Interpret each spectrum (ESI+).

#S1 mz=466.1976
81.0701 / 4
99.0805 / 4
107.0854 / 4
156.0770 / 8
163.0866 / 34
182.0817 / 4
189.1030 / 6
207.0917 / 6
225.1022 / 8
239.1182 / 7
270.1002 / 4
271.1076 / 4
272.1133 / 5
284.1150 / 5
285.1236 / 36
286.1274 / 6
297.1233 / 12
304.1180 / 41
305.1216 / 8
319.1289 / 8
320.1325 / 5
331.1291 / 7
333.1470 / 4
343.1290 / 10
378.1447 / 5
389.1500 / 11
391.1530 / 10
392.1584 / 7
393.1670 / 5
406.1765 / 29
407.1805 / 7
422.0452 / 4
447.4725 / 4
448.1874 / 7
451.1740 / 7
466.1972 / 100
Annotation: C25H28N3O6+; most likely C25H27N3O6 as [M+H]+. No structure assigned. Likely class: Tetrapyrroles and derivatives. Estimated probability 0.95. Retention 3.8 min.
Fragment ions: m/z 81.0701 C6H9+; m/z 99.0805 C6H11O+; m/z 107.0854 C8H11+; m/z 156.0770 C6H10N3O2+; m/z 163.0866 C9H11N2O+; m/z 182.0817 C9H12NO3+; m/z 189.1030 C11H13N2O+; m/z 207.0917 C14H11N2+; m/z 225.1022 C14H13N2O+; m/z 239.1182 C15H15N2O+; m/z 270.1002 C15H14N2O3+•; m/z 271.1076 C15H15N2O3+ loss of C10H13NO3; m/z 272.1133 C12H18NO6+ loss of C13H10N2; m/z 284.1150 C16H16N2O3+•; m/z 285.1236 C16H17N2O3+ loss of C9H11NO3; m/z 297.1233 C17H17N2O3+ loss of C8H11NO3; m/z 304.1180 C16H18NO5+ loss of C9H10N2O; m/z 319.1289 C16H19N2O5+ loss of C9H9NO; m/z 320.1325 C23H16N2+•; m/z 331.1291 C17H19N2O5+ loss of C8H9NO; m/z 333.1470 C20H19N3O2+•; m/z 343.1290 C18H19N2O5+ loss of C7H9NO; m/z 378.1447 C21H20N3O4+ loss of C4H8O2; m/z 389.1500 C23H21N2O4+ loss of C2H7NO2; m/z 406.1765 C23H24N3O4+ loss of C2H4O2; m/z 448.1874 C25H26N3O5+ loss of H2O; m/z 451.1740 C24H25N3O6+•; m/z 466.1972 C25H28N3O6+ (precursor)
Candidates for C25H27N3O6 [M+H]+, with the chance of each: Uroerythrin, C=CC1=C(C)C(=O)N=C1C=c1[nH]c(=Cc2[nH]c(O)c(C)c2CCC(=O)O)c(CCC(=O)O)c1C (0.29); C=CC1=C(C)C(=Cc2[nH]c(C=C3NC(=O)C(C)=C3CCC(=O)O)c(CCC(=O)O)c2C)NC1=O (0.25); something else (0.46)

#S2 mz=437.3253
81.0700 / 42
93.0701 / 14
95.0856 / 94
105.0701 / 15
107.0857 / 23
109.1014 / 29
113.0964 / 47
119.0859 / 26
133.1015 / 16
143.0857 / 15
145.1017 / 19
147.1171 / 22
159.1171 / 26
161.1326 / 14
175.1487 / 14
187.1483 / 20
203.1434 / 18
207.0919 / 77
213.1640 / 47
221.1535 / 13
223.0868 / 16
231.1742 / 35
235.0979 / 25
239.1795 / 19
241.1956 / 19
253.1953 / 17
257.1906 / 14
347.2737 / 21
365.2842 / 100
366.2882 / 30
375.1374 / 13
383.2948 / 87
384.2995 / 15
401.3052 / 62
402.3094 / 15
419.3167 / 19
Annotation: C26H45O5+; most likely C26H44O5 as [M+H]+. No structure assigned. Likely class: Steroids and steroid derivatives. Estimated probability 0.76. Retention 3.9 min.
Fragment ions: m/z 81.0700 C6H9+; m/z 93.0701 C7H9+; m/z 95.0856 C7H11+; m/z 105.0701 C8H9+; m/z 107.0857 C8H11+; m/z 109.1014 C8H13+; m/z 113.0964 C7H13O+; m/z 119.0859 C9H11+; m/z 133.1015 C10H13+; m/z 143.0857 C11H11+; m/z 145.1017 C11H13+; m/z 147.1171 C11H15+; m/z 159.1171 C12H15+; m/z 161.1326 C12H17+; m/z 175.1487 C13H19+; m/z 187.1483 C14H19+; m/z 203.1434 C14H19O+; m/z 213.1640 C16H21+; m/z 221.1535 C14H21O2+; m/z 231.1742 C16H23O+; m/z 235.0979 C13H15O4+; m/z 239.1795 C18H23+ loss of C8H22O5; m/z 347.2737 C26H35+ loss of H10O5; m/z 365.2842 C26H37O+ loss of H8O4; m/z 383.2948 C26H39O2+ loss of 3 H2O; m/z 401.3052 C26H41O3+ loss of 2 H2O; m/z 419.3167 C26H43O4+ loss of H2O

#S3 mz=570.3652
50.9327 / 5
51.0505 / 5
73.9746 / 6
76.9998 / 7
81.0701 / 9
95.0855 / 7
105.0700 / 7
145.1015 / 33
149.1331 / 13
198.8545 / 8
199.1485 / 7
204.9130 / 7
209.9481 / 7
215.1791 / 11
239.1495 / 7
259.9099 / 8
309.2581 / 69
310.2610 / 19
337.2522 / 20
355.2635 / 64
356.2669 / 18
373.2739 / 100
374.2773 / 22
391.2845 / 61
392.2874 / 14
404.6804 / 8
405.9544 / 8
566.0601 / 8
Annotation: C30H52NO9+; most likely C30H48O9 as [M+NH4]+. No structure assigned. Likely class: Steroids and steroid derivatives. Estimated probability 0.95. Retention 4.0 min.
Fragment ions: m/z 81.0701 C6H9+; m/z 95.0855 C7H11+; m/z 105.0700 C8H9+; m/z 145.1015 C11H13+; m/z 149.1331 C11H17+; m/z 199.1485 C15H19+; m/z 215.1791 C16H23+; m/z 239.1495 C10H23O6+; m/z 309.2581 C23H33+; m/z 373.2739 C24H37O3+ loss of C6H15NO6; m/z 391.2845 C24H39O4+ loss of C6H13NO5

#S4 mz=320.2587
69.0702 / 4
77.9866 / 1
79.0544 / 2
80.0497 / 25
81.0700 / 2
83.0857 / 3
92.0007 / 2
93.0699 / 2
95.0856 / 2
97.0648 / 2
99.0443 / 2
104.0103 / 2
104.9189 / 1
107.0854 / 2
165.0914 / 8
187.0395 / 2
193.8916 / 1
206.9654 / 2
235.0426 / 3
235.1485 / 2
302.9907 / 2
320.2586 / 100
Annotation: Ion formula C20H34NO2+; adduct and structure open. Estimated probability 0.99. Retention 4.0 min.
Fragment ions: m/z 69.0702 C5H9+; m/z 79.0544 C6H7+; m/z 80.0497 C5H6N+; m/z 81.0700 C6H9+; m/z 83.0857 C6H11+; m/z 93.0699 C7H9+; m/z 95.0856 C7H11+; m/z 97.0648 C6H9O+; m/z 99.0443 C5H7O2+; m/z 107.0854 C8H11+; m/z 165.0914 C10H13O2+ loss of C10H21N; m/z 320.2586 C20H34NO2+ (precursor)

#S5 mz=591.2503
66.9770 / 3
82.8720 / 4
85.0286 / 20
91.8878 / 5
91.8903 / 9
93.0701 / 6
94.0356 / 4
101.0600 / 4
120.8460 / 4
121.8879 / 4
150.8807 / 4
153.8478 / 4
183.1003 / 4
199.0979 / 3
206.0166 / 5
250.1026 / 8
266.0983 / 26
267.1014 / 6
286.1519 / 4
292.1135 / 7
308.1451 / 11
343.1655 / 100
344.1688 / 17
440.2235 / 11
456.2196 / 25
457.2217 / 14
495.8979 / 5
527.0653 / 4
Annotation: Ion formula probably C33H36FN2O7+. Estimated probability 0.56. Retention 4.2 min.
Fragment ions: m/z 85.0286 C4H5O2+; m/z 93.0701 C7H9+; m/z 101.0600 C5H9O2+; m/z 250.1026 C17H13FN+; m/z 266.0983 C17H13FNO+; m/z 457.2217 C26H33O7+ loss of C7H3FN2

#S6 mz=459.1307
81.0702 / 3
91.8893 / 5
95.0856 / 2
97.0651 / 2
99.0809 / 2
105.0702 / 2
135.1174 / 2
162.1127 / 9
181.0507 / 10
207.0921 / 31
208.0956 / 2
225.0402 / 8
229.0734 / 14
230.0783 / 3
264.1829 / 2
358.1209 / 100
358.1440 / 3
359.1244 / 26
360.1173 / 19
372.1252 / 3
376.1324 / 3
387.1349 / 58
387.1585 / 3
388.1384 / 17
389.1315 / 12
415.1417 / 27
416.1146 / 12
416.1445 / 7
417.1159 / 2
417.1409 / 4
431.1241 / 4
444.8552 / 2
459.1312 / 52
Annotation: Losartan carboxylic acid, CCCCc1nc(Cl)c(C(=O)O)n1Cc1ccc(-c2ccccc2-c2nn[nH]n2)cc1; C22H21ClN6O2, [M+Na]+. No standard was run. Estimated probability 0.99. Retention 4.3 min.
Fragment ions: m/z 415.1417 C21H21ClN6Na+ loss of CO2; m/z 459.1312 C22H21ClN6NaO2+ (precursor)
Candidates for C22H21ClN6O2 [M+Na]+, with the chance of each: Losartan carboxylic acid, CCCCc1nc(Cl)c(C(=O)O)n1Cc1ccc(-c2ccccc2-c2nn[nH]n2)cc1 (0.99); something else (0.01)

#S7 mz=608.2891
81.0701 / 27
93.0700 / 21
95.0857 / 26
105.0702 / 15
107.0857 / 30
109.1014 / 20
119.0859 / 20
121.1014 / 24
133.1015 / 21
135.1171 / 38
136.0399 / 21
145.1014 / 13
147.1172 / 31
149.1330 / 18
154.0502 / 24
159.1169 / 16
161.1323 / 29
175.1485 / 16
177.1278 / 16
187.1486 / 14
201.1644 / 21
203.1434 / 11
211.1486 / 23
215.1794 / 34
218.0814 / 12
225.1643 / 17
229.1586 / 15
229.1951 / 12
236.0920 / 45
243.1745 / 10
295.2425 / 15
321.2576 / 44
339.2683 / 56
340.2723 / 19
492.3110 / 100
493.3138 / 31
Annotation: C31H46NO9S+; most likely C31H45NO9S as [M+H]+. No structure assigned. Estimated probability 0.91. Retention 4.6 min.
Fragment ions: m/z 81.0701 C6H9+; m/z 93.0700 C7H9+; m/z 95.0857 C7H11+; m/z 105.0702 C8H9+; m/z 107.0857 C8H11+; m/z 109.1014 C8H13+; m/z 119.0859 C9H11+; m/z 121.1014 C9H13+; m/z 133.1015 C10H13+; m/z 135.1171 C10H15+; m/z 136.0399 C7H6NO2+; m/z 145.1014 C11H13+; m/z 147.1172 C11H15+; m/z 149.1330 C11H17+; m/z 154.0502 C7H8NO3+; m/z 159.1169 C12H15+; m/z 161.1323 C12H17+; m/z 175.1485 C13H19+; m/z 177.1278 C12H17O+; m/z 187.1486 C14H19+; m/z 201.1644 C15H21+; m/z 203.1434 C14H19O+; m/z 211.1486 C16H19+; m/z 215.1794 C16H23+; m/z 218.0814 C12H12NO3+; m/z 225.1643 C17H21+; m/z 229.1586 C16H21O+; m/z 229.1951 C17H25+; m/z 236.0920 C12H14NO4+; m/z 243.1745 C17H23O+; m/z 295.2425 C22H31+; m/z 321.2576 C24H33+; m/z 339.2683 C24H35O+; m/z 492.3110 C28H44O7+•
Candidates for C31H45NO9S [M+H]+, with the chance of each: CC(CCC(=O)Nc1ccc(O)c(C(=O)O)c1)C1CCC2C3CCC4CC(OS(=O)(=O)O)CCC4(C)C3CC(O)C12C (in silico) (0.21); something else (0.79)

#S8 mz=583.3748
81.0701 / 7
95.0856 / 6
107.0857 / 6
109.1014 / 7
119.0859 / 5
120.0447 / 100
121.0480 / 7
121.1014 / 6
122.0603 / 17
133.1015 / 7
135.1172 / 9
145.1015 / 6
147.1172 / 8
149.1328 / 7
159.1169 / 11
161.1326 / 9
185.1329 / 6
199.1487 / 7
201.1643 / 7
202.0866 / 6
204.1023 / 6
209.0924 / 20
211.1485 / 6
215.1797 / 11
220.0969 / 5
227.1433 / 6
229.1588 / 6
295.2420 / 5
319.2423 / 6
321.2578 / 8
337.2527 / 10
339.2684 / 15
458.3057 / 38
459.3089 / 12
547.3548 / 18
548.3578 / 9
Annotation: C34H51N2O6+; most likely C34H50N2O6 as [M+H]+. No structure assigned. Likely class: Steroids and steroid derivatives. Estimated probability 0.98. Retention 4.7 min.
Fragment ions: m/z 81.0701 C6H9+; m/z 95.0856 C7H11+; m/z 107.0857 C8H11+; m/z 109.1014 C8H13+; m/z 119.0859 C9H11+; m/z 120.0447 C7H6NO+; m/z 121.1014 C9H13+; m/z 122.0603 C7H8NO+; m/z 133.1015 C10H13+; m/z 135.1172 C10H15+; m/z 145.1015 C11H13+; m/z 147.1172 C11H15+; m/z 149.1328 C11H17+; m/z 159.1169 C12H15+; m/z 161.1326 C12H17+; m/z 185.1329 C14H17+; m/z 199.1487 C15H19+; m/z 201.1643 C15H21+; m/z 202.0866 C12H12NO2+; m/z 204.1023 C12H14NO2+; m/z 209.0924 C10H13N2O3+; m/z 211.1485 C16H19+; m/z 215.1797 C16H23+; m/z 220.0969 C12H14NO3+; m/z 227.1433 C16H19O+; m/z 229.1588 C16H21O+; m/z 295.2420 C22H31+; m/z 319.2423 C24H31+; m/z 321.2578 C24H33+; m/z 337.2527 C24H33O+; m/z 339.2684 C24H35O+; m/z 458.3057 C31H40NO2+ loss of C3H11NO4; m/z 547.3548 C34H47N2O4+ loss of 2 H2O

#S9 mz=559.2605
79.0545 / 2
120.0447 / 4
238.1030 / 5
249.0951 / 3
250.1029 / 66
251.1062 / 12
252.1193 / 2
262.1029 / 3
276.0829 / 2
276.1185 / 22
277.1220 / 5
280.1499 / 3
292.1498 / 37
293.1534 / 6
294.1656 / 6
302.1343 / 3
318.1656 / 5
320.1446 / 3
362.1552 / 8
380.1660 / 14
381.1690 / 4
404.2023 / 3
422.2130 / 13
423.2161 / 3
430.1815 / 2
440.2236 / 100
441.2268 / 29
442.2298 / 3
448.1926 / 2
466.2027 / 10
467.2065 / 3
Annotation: C33H36FN2O5+; most likely C33H35FN2O5 as [M+H]+. No structure assigned. Likely class: Pyrroles. Estimated probability 1.00. Retention 4.8 min.
Fragment ions: m/z 120.0447 C7H6NO+; m/z 238.1030 C16H13FN+; m/z 250.1029 C17H13FN+; m/z 276.1185 C19H15FN+; m/z 292.1498 C20H19FN+; m/z 294.1656 C20H21FN+; m/z 318.1656 C22H21FN+

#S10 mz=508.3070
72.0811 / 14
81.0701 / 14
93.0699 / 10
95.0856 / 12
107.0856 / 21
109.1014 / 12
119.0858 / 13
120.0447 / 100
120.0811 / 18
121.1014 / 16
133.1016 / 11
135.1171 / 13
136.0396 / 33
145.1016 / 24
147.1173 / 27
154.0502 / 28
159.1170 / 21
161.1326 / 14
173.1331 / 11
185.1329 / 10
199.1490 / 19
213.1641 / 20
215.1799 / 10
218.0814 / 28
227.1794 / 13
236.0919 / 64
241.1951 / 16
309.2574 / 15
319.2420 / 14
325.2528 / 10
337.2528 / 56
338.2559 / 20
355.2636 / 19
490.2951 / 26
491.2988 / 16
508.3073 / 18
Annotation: Ion formula C31H42NO5+; adduct and structure open. Likely class: Steroids and steroid derivatives. Estimated probability 0.92. Retention 5.0 min.
Fragment ions: m/z 72.0811 C4H10N+; m/z 81.0701 C6H9+; m/z 93.0699 C7H9+; m/z 95.0856 C7H11+; m/z 107.0856 C8H11+; m/z 109.1014 C8H13+; m/z 119.0858 C9H11+; m/z 120.0447 C7H6NO+; m/z 120.0811 C8H10N+; m/z 121.1014 C9H13+; m/z 133.1016 C10H13+; m/z 135.1171 C10H15+; m/z 136.0396 C7H6NO2+; m/z 145.1016 C11H13+; m/z 147.1173 C11H15+; m/z 154.0502 C7H8NO3+; m/z 159.1170 C12H15+; m/z 161.1326 C12H17+; m/z 173.1331 C13H17+; m/z 185.1329 C14H17+; m/z 199.1490 C15H19+; m/z 213.1641 C16H21+; m/z 215.1799 C16H23+; m/z 218.0814 C12H12NO3+; m/z 227.1794 C17H23+; m/z 236.0919 C12H14NO4+; m/z 241.1951 C18H25+; m/z 309.2574 C23H33+ loss of C8H9NO5; m/z 319.2420 C24H31+ loss of C7H11NO5; m/z 325.2528 C23H33O+ loss of C8H9NO4; m/z 337.2528 C24H33O+ loss of C7H9NO4; m/z 355.2636 C24H35O2+ loss of C7H7NO3; m/z 490.2951 C31H40NO4+ loss of H2O; m/z 508.3073 C31H42NO5+ (precursor)

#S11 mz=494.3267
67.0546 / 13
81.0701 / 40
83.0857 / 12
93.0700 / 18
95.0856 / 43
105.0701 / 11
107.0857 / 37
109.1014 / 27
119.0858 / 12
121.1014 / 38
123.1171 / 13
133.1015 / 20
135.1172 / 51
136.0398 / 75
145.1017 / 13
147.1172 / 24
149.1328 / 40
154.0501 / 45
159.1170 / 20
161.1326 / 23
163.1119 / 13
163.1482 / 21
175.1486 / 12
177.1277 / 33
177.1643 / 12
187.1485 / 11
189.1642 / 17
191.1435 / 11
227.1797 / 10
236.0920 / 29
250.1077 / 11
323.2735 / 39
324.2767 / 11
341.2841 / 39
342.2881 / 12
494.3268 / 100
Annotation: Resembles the [M+H]+ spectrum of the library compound (CC(CCC(=O)O)C1CCC2C3C(O)CC4CC(Nc5c(O)cccc5C(=O)O)CCC4(C)C3CCC12C, m/z 528.3320); the precursor differs by -H2O2. Likely C31H43NO4, observed as [M+H]+. The link is tentative. Retention 5.0 min.
Fragment ions: m/z 67.0546 C5H7+; m/z 81.0701 C6H9+; m/z 83.0857 C6H11+; m/z 93.0700 C7H9+; m/z 95.0856 C7H11+; m/z 105.0701 C8H9+; m/z 107.0857 C8H11+; m/z 109.1014 C8H13+; m/z 119.0858 C9H11+; m/z 121.1014 C9H13+; m/z 133.1015 C10H13+; m/z 135.1172 C10H15+; m/z 136.0398 C7H6NO2+; m/z 145.1017 C11H13+; m/z 147.1172 C11H15+; m/z 149.1328 C11H17+; m/z 154.0501 C7H8NO3+; m/z 159.1170 C12H15+; m/z 161.1326 C12H17+; m/z 163.1482 C12H19+; m/z 175.1486 C13H19+; m/z 187.1485 C14H19+; m/z 189.1642 C14H21+; m/z 227.1797 C17H23+; m/z 323.2735 C24H35+ loss of C7H9NO4; m/z 494.3268 C31H44NO4+ (precursor)

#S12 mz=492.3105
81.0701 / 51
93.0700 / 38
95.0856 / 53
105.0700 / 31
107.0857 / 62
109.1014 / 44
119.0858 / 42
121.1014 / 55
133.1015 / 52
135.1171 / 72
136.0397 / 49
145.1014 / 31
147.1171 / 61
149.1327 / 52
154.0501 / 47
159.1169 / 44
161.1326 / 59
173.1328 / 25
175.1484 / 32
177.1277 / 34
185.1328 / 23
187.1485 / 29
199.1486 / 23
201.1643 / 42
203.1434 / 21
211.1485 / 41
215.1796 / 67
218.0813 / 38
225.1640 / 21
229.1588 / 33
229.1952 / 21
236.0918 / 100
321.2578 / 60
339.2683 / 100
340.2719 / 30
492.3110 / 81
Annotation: Ion formula probably C31H42NO4+. Likely class: Steroids and steroid derivatives. Estimated probability 0.86. Retention 5.1 min.
Fragment ions: m/z 81.0701 C6H9+; m/z 93.0700 C7H9+; m/z 95.0856 C7H11+; m/z 105.0700 C8H9+; m/z 107.0857 C8H11+; m/z 109.1014 C8H13+; m/z 119.0858 C9H11+; m/z 121.1014 C9H13+; m/z 133.1015 C10H13+; m/z 135.1171 C10H15+; m/z 136.0397 C7H6NO2+; m/z 145.1014 C11H13+; m/z 147.1171 C11H15+; m/z 149.1327 C11H17+; m/z 154.0501 C7H8NO3+; m/z 159.1169 C12H15+; m/z 161.1326 C12H17+; m/z 173.1328 C13H17+; m/z 175.1484 C13H19+; m/z 177.1277 C12H17O+; m/z 185.1328 C14H17+; m/z 187.1485 C14H19+; m/z 199.1486 C15H19+; m/z 201.1643 C15H21+; m/z 203.1434 C14H19O+; m/z 211.1485 C16H19+; m/z 215.1796 C16H23+; m/z 218.0813 C12H12NO3+; m/z 225.1640 C17H21+; m/z 229.1588 C16H21O+; m/z 229.1952 C17H25+; m/z 236.0918 C12H14NO4+; m/z 321.2578 C24H33+ loss of C7H9NO4; m/z 339.2683 C24H35O+ loss of C7H7NO3; m/z 492.3110 C31H42NO4+ (precursor)

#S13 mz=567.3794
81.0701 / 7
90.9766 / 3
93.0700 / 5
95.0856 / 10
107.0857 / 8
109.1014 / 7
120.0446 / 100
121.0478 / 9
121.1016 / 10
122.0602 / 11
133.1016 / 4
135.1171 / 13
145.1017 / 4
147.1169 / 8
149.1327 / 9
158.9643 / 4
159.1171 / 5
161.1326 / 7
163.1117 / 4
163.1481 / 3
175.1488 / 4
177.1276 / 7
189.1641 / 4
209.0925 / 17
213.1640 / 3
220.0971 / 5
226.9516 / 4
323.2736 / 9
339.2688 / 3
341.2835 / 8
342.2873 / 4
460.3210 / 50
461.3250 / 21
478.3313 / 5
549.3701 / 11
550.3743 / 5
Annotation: C34H51N2O5+; most likely C34H50N2O5 as [M+H]+. No structure assigned. Likely class: Steroids and steroid derivatives. Estimated probability 0.99. Retention 5.3 min.
Fragment ions: m/z 81.0701 C6H9+; m/z 93.0700 C7H9+; m/z 95.0856 C7H11+; m/z 107.0857 C8H11+; m/z 109.1014 C8H13+; m/z 120.0446 C7H6NO+; m/z 121.1016 C9H13+; m/z 122.0602 C7H8NO+; m/z 133.1016 C10H13+; m/z 135.1171 C10H15+; m/z 145.1017 C11H13+; m/z 147.1169 C11H15+; m/z 149.1327 C11H17+; m/z 159.1171 C12H15+; m/z 161.1326 C12H17+; m/z 177.1276 C12H17O+; m/z 209.0925 C10H13N2O3+; m/z 220.0971 C12H14NO3+; m/z 323.2736 C24H35+; m/z 341.2835 C24H37O+; m/z 460.3210 C31H42NO2+ loss of C3H9NO3; m/z 478.3313 C31H44NO3+ loss of C3H7NO2; m/z 549.3701 C34H49N2O4+ loss of H2O

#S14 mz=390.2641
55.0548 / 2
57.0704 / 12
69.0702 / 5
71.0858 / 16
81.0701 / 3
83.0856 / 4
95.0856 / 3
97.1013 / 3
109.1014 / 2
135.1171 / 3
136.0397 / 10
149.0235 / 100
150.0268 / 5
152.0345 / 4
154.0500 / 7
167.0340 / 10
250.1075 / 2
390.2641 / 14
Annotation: Ion formula C23H36NO4+; adduct and structure open. Likely class: Benzene and substituted derivatives. Estimated probability 0.99. Retention 5.4 min.
Fragment ions: m/z 57.0704 C4H9+; m/z 69.0702 C5H9+; m/z 71.0858 C5H11+; m/z 136.0397 C7H6NO2+; m/z 149.0235 C8H5O3+; m/z 154.0500 C7H8NO3+; m/z 167.0340 C8H7O4+; m/z 390.2641 C23H36NO4+ (precursor)

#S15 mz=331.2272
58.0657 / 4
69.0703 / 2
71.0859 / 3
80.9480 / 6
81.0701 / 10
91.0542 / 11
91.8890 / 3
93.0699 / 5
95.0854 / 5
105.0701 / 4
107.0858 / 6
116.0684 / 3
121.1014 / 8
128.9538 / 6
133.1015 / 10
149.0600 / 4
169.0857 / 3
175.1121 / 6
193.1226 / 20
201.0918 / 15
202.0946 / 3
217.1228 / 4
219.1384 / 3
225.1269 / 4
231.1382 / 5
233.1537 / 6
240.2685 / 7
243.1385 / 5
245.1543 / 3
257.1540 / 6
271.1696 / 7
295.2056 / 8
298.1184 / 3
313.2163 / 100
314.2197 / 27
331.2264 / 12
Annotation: Ion formula C21H31O3+; adduct and structure open. Estimated probability 1.00. Retention 5.4 min.
Fragment ions: m/z 81.0701 C6H9+; m/z 91.0542 C7H7+; m/z 93.0699 C7H9+; m/z 95.0854 C7H11+; m/z 107.0858 C8H11+; m/z 121.1014 C9H13+; m/z 133.1015 C10H13+ loss of C11H18O3; m/z 149.0600 C9H9O2+ loss of C12H22O; m/z 175.1121 C12H15O+ loss of C9H16O2; m/z 193.1226 C12H17O2+ loss of C9H14O; m/z 201.0918 C13H13O2+ loss of C8H18O; m/z 217.1228 C14H17O2+ loss of C7H14O; m/z 231.1382 C15H19O2+ loss of C6H12O; m/z 233.1537 C15H21O2+ loss of C6H10O; m/z 243.1385 C16H19O2+ loss of C5H12O; m/z 257.1540 C17H21O2+ loss of C4H10O; m/z 271.1696 C18H23O2+ loss of C3H8O; m/z 295.2056 C21H27O+ loss of 2 H2O; m/z 313.2163 C21H29O2+ loss of H2O; m/z 331.2264 C21H31O3+ (precursor)

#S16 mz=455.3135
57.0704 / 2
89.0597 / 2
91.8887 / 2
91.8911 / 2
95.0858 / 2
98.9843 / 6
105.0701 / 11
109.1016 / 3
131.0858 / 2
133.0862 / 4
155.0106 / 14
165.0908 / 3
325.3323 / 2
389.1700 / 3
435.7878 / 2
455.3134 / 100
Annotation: Ion formula C27H44NaO4+; adduct and structure open. This ion alone may not settle the call. Estimated probability 0.94. Retention 5.5 min.
Fragment ions: m/z 57.0704 C4H9+; m/z 95.0858 C7H11+; m/z 105.0701 C8H9+; m/z 109.1016 C8H13+; m/z 131.0858 C10H11+; m/z 165.0908 C10H13O2+; m/z 455.3134 C27H44NaO4+ (precursor)

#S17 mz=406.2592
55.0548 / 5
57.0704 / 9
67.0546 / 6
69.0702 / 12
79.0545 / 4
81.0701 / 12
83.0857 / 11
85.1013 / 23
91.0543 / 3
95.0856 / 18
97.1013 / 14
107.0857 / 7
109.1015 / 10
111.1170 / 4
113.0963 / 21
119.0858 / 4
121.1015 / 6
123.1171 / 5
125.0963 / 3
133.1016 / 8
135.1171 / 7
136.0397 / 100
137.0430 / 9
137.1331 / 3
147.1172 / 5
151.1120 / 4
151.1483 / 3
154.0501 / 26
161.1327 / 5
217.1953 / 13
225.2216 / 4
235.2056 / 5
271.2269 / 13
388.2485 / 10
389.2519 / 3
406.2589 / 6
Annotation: C23H36NO5+; most likely C23H35NO5 as [M+H]+. No structure assigned. Likely class: Benzene and substituted derivatives. Estimated probability 0.82. Retention 5.5 min.
Fragment ions: m/z 55.0548 C4H7+; m/z 57.0704 C4H9+; m/z 67.0546 C5H7+; m/z 69.0702 C5H9+; m/z 81.0701 C6H9+; m/z 83.0857 C6H11+; m/z 85.1013 C6H13+; m/z 95.0856 C7H11+; m/z 97.1013 C7H13+; m/z 107.0857 C8H11+; m/z 109.1015 C8H13+; m/z 111.1170 C8H15+; m/z 113.0963 C7H13O+; m/z 119.0858 C9H11+; m/z 121.1015 C9H13+; m/z 123.1171 C9H15+; m/z 133.1016 C10H13+; m/z 135.1171 C10H15+; m/z 136.0397 C7H6NO2+; m/z 147.1172 C11H15+; m/z 154.0501 C7H8NO3+; m/z 161.1327 C12H17+; m/z 217.1953 C16H25+ loss of C7H11NO5; m/z 235.2056 C16H27O+ loss of C7H9NO4; m/z 271.2269 C16H31O3+ loss of C7H5NO2; m/z 388.2485 C23H34NO4+ loss of H2O; m/z 406.2589 C23H36NO5+ (precursor)

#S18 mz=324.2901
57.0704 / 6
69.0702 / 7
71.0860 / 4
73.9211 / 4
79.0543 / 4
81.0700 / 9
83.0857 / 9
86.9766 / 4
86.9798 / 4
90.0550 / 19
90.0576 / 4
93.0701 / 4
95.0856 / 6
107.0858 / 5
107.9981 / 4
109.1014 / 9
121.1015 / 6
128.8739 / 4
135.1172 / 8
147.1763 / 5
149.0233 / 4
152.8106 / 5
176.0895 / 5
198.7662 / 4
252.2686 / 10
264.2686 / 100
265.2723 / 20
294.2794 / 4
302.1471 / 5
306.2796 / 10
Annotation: Ion formula C20H38NO2+; adduct and structure open. Likely class: Sphingolipids. Estimated probability 1.00. Retention 5.8 min.
Fragment ions: m/z 57.0704 C4H9+; m/z 69.0702 C5H9+; m/z 81.0700 C6H9+; m/z 83.0857 C6H11+; m/z 90.0550 C3H8NO2+; m/z 93.0701 C7H9+; m/z 95.0856 C7H11+; m/z 107.0858 C8H11+; m/z 109.1014 C8H13+; m/z 121.1015 C9H13+; m/z 135.1172 C10H15+ loss of C10H23NO2; m/z 252.2686 C17H34N+ loss of C3H4O2; m/z 264.2686 C18H34N+ loss of C2H4O2; m/z 294.2794 C19H36NO+ loss of CH2O; m/z 306.2796 C20H36NO+ loss of H2O

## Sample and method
Species: Homo sapiens
MS platform: Q Exactive
Study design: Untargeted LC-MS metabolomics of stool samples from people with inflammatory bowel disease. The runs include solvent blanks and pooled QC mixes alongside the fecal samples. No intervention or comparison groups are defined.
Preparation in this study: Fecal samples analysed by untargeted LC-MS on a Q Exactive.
Material: feces
Clinical group: inflammatory bowel disease
Project: IBD Stool Samples Metabolomics
